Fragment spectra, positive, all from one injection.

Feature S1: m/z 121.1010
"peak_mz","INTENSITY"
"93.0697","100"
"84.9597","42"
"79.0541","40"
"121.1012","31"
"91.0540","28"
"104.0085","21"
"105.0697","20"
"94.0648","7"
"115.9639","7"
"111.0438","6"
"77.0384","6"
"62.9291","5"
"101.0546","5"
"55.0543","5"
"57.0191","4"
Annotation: The ion is C9H13+. Another ion of the same compound would help confirm this. Confidence 0.96. Retention 462 s.

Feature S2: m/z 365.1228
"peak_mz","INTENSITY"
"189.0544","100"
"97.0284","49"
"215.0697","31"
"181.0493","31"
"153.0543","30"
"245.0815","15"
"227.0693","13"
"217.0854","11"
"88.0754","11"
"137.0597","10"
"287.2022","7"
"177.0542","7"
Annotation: Peaks explained: 245.0815 C14H13O4+, 215.0697 C13H11O3+, 189.0544 C11H9O3+, 181.0493 C9H9O4+, 153.0543 C8H9O3+, 97.0284 C5H5O2+. Best ion formula, uncertain: C18H21O8+. Confidence 0.51. Retention 463 s.

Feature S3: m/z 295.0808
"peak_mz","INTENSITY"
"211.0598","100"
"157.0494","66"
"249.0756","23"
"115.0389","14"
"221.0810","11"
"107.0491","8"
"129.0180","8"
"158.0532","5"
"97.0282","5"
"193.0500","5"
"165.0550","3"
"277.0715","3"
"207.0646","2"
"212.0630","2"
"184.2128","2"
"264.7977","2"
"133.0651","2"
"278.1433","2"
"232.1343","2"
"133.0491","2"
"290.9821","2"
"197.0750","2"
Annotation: C14H15O7+; most likely C14H14O7 as [M+H]+. No structure assigned. Confidence 0.95. Retention 453 s.
Chance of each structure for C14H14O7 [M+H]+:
- COCc1cc(=O)c(O)c(C(CC(=O)O)c2ccco2)o1 (in silico): 0.09
- Pestalotine A, O=C1CC2C=CC(OC3C=COC4OC(=O)CC34)OC2O1: 0.05
- Pestalotine B, O=C1CC2C(OC3C=COC4OC(=O)CC34)C=COC2O1: 0.04
- something else: 0.82

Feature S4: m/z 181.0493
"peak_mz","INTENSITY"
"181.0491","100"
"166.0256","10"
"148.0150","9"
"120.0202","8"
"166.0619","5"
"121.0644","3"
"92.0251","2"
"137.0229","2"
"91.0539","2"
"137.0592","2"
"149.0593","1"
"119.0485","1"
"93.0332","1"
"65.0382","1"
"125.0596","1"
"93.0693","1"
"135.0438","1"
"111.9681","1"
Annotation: Fragment formulas: 137.0592 C8H9O2+, 137.0229 C7H5O3+, 119.0485 C8H7O+, 91.0539 C7H7+. The ion is C9H9O4+. Confidence 0.98. Retention 470 s.

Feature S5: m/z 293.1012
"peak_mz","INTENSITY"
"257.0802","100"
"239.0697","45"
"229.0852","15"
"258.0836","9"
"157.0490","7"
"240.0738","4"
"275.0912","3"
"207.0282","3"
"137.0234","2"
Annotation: Peaks explained: 257.0802 C15H13O4+, 239.0697 C15H11O3+, 229.0852 C14H13O3+, 157.0490 C7H9O4+. C15H17O6+; most likely C15H16O6 as [M+H]+. No structure assigned. Confidence 0.98. Retention 468 s.
Chance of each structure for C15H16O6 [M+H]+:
- Altenuene, COc1cc(O)c2c(c1)C1=CC(O)C(O)CC1(C)OC2=O: 0.12
- something else: 0.88

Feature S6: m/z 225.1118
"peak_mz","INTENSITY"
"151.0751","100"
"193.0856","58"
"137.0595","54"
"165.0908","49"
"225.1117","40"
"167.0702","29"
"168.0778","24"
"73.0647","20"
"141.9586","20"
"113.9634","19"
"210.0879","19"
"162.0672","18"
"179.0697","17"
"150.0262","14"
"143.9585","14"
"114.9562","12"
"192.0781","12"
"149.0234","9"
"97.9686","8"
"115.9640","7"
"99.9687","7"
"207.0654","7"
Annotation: The ion is C12H17O4+. Confidence 0.99. Retention 453 s.

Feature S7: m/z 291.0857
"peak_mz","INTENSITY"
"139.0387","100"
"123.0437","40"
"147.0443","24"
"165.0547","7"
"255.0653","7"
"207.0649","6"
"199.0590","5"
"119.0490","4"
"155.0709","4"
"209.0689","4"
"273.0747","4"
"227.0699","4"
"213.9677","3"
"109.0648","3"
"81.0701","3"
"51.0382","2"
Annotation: Peaks explained: 139.0387 C7H7O3+, 123.0437 C7H7O2+. [M+H]+ of epicatechin (C15H14O6); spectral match. c12c(O)cc(O)cc1OC(c1ccc(O)c(O)c1)C(O)C2 The isomer 3`,4,4`,5,7-Pentahydroxyflavan (Oc1cc(O)c2c(c1)OC(c1ccc(O)c(O)c1)CC2O) fits about as well. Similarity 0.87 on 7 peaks. Retention 457 s.

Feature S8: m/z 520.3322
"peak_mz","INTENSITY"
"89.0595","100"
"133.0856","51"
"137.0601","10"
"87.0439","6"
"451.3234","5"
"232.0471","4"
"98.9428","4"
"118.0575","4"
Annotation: Peaks explained: 137.0601 C8H9O2+, 133.0856 C6H13O3+, 89.0595 C4H9O2+, 87.0439 C4H7O2+. C22H46O12, seen as [M+NH4]+; assigned to undecaethylene glycol, OCCOCCOCCOCCOCCOCCOCCOCCOCCOCCOCCO. Confidence 0.93. Retention 458 s.
Chance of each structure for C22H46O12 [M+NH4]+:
- undecaethylene glycol, OCCOCCOCCOCCOCCOCCOCCOCCOCCOCCOCCO: 0.93
- something else: 0.07

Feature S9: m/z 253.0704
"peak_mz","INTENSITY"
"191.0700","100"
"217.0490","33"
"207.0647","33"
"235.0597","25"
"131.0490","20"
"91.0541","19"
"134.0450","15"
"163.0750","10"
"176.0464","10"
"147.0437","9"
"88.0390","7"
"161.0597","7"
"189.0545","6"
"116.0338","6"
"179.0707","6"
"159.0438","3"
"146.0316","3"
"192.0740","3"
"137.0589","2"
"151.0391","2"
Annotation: Fragments: 217.0490 C12H9O4+, 207.0647 C11H11O4+, 191.0700 C11H11O3+. C12H13O6+; most likely C12H12O6 as [M+H]+. No structure assigned. Confidence 0.96. Retention 461 s.

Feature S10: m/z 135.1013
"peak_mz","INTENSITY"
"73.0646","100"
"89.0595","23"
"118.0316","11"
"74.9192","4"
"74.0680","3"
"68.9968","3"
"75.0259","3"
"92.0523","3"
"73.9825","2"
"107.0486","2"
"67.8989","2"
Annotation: The ion is C6H15O3+. Another ion of the same compound would help confirm this. Confidence 0.97. Retention 476 s.

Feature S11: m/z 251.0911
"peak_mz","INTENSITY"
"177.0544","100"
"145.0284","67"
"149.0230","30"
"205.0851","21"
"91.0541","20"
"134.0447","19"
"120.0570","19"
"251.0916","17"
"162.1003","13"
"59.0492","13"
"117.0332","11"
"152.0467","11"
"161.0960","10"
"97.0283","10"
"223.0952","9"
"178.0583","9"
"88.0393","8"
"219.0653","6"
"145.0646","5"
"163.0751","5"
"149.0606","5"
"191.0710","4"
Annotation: C13H15O5+; most likely C13H14O5 as [M+H]+. No structure assigned. Confidence 0.92. Retention 462 s.

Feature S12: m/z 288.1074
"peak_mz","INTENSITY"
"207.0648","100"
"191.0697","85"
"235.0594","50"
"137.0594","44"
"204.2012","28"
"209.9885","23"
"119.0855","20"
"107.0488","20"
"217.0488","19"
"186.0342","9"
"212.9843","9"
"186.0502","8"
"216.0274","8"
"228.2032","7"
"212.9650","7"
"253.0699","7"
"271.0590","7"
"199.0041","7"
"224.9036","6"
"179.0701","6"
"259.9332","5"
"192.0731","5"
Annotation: The ion is C12H18NO7+. Confidence 0.95. Retention 452 s.

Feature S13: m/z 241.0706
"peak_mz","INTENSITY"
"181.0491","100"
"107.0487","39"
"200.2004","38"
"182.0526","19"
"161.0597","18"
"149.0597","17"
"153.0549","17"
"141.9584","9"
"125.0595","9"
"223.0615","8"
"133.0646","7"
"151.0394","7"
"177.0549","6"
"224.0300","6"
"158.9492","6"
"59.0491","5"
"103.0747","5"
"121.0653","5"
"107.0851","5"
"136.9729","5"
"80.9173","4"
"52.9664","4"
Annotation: C11H13O6+; most likely C11H12O6 as [M+H]+. No structure assigned. Confidence 0.95. Retention 459 s.
Chance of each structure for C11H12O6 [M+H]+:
- CC1=C2C(=O)OC3CC(=O)OC23OOC1(C)C: 0.11
- Eucomic acid, O=C(O)CC(O)(Cc1ccc(O)cc1)C(=O)O: 0.06
- COc1c(O)c(CCC(=O)O)cc2c1OCO2: 0.05
- something else: 0.78

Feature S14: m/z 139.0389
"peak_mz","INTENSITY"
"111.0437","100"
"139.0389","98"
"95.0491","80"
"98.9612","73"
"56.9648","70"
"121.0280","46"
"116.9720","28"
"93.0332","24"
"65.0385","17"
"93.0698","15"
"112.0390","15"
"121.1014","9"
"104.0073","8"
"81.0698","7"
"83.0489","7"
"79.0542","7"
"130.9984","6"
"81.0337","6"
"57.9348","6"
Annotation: Assigned ions: 121.0280 C7H5O2+, 111.0437 C6H7O2+, 95.0491 C6H7O+, 93.0332 C6H5O+, 83.0489 C5H7O+, 65.0385 C5H5+. The ion is C7H7O3+. Confidence 1.00. Retention 456 s.

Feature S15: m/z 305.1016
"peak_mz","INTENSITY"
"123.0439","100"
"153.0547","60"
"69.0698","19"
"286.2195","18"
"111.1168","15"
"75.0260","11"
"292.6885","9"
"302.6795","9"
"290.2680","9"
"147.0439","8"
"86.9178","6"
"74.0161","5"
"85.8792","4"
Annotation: The ion is C16H17O6+. Confidence 1.00. Retention 460 s.

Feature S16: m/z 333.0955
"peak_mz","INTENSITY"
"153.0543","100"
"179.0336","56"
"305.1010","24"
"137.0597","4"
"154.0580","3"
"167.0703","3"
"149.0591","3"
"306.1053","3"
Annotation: Assigned ions: 305.1010 C16H17O6+, 179.0336 C9H7O4+, 153.0543 C8H9O3+. C17H17O7+; most likely C17H16O7 as [M+H]+. No structure assigned. Confidence 0.95. Retention 474 s.
Chance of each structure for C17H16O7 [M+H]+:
- 2-(4-hydroxy-3,5-dimethoxyphenyl)-2H-chromene-3,5,7-triol, COc1cc(C2Oc3cc(O)cc(O)c3C=C2O)cc(OC)c1O: 0.13
- parvisoflavanone, COc1c(O)ccc(C2COc3cc(O)cc(O)c3C2=O)c1OC: 0.04
- COc1cc(C2COc3cc(O)cc(O)c3C2=O)c(OC)cc1O (in silico): 0.03
- COc1cc(OC)c(C2COc3cc(O)cc(O)c3C2=O)cc1O: 0.03
- something else: 0.77

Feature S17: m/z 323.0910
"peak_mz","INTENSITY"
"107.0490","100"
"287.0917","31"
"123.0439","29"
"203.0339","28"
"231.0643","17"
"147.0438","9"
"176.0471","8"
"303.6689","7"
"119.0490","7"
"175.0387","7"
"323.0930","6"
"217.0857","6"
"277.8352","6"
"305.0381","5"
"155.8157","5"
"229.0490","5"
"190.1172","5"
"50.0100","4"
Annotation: Best ion formula, uncertain: C19H15O5+. Confidence 0.80. Retention 474 s.

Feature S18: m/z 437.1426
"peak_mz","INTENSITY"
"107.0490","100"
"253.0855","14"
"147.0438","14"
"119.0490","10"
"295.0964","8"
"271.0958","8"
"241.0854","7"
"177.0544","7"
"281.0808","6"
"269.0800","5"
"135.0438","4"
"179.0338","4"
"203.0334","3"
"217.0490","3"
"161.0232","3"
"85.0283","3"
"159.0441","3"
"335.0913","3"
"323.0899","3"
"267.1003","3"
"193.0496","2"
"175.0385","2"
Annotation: C21H25O10+; most likely C21H24O10 as [M+H]+. No structure assigned. Class: Linear 1,3-diarylpropanoids. Confidence 0.97. Retention 471 s.

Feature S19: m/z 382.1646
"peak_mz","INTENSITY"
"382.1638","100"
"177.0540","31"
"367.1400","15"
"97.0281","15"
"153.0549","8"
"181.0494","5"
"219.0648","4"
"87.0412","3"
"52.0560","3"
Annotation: Best ion formula, uncertain: C22H24NO5+. Confidence 0.73. Retention 457 s.

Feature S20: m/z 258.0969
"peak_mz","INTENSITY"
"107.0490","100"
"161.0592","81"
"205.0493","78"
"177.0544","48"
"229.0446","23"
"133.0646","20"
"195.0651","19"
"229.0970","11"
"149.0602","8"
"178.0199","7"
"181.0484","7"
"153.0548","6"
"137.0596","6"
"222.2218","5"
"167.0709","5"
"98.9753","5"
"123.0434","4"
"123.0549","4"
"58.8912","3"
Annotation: Fragment formulas: 205.0493 C11H9O4+, 195.0651 C10H11O4+, 177.0544 C10H9O3+, 161.0592 C10H9O2+, 133.0646 C9H9O+, 107.0490 C7H7O+. C11H16NO6+; most likely C11H12O6 as [M+NH4]+. No structure assigned. Confidence 0.97. Retention 455 s.
Chance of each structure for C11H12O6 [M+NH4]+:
- Eucomic acid, O=C(O)CC(O)(Cc1ccc(O)cc1)C(=O)O: 0.32
- something else: 0.68

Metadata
The study covers: Aspergillaceae sp., Meruliaceae sp.
Instrument: Q Exactive Plus
Extract: 50/50 methanol/water
Material: unwetted wood shavings
Title: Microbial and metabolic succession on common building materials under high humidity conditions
Keywords: metabolomics, built environment, wood
